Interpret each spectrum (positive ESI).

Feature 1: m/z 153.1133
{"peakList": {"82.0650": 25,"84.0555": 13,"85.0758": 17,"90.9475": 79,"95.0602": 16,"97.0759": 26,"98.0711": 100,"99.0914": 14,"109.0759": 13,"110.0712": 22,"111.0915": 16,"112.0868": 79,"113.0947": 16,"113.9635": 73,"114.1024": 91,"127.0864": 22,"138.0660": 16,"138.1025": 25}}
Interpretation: Ion formula C7H13N4+; adduct and structure open. Eluted at 9.3 min.
Annotated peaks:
- 82.0650 C5H8N+ loss of C2H5N3
- 84.0555 C3H6N3+ loss of C4H7N
- 85.0758 C4H9N2+ loss of C3H4N2
- 95.0602 C5H7N2+ loss of C2H6N2
- 97.0759 C5H9N2+ loss of C2H4N2
- 98.0711 C4H8N3+ loss of C3H5N
- 99.0914 C5H11N2+ loss of C2H2N2
- 109.0759 C6H9N2+ loss of CH4N2
- 110.0712 C5H8N3+ loss of C2H5N
- 111.0915 C6H11N2+ loss of CH2N2
- 112.0868 C5H10N3+ loss of C2H3N
- 114.1024 C5H12N3+ loss of C2HN

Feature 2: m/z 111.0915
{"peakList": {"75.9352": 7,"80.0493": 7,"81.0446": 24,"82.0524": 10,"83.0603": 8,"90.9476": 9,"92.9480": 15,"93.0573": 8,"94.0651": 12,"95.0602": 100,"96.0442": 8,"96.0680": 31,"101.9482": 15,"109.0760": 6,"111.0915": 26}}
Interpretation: Ion formula C6H11N2+; adduct and structure open. Eluted at 9.3 min.
Annotated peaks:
- 80.0493 C5H6N+ loss of CH5N
- 81.0446 C4H5N2+ loss of C2H6
- 83.0603 C4H7N2+ loss of C2H4
- 94.0651 C6H8N+ loss of NH3
- 95.0602 C5H7N2+ loss of CH4
- 111.0915 C6H11N2+ precursor

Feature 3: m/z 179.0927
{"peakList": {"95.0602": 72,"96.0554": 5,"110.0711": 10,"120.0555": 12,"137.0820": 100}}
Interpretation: Ion formula C8H11N4O+; adduct and structure open. Eluted at 9.3 min.
Annotated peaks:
- 95.0602 C5H7N2+ loss of C3H4N2O
- 96.0554 C4H6N3+ loss of C4H5NO
- 110.0711 C5H8N3+ loss of C3H3NO
- 120.0555 C6H6N3+ loss of C2H5NO
- 137.0820 C6H9N4+ loss of C2H2O

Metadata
MS platform: Orbitrap Fusion
Preparation in this study: Standard dissolved in DMSO, then diluted with water to 1:4 DMSO:water. Analysed on an Orbitrap Fusion with MS and MS/MS.
Run details: method: positive mode, Orbitrap Fusion; run type: standard; material: globomycin standard
Study: Globomycin standard mass spectrums positive and negative mode MS and MS/MS
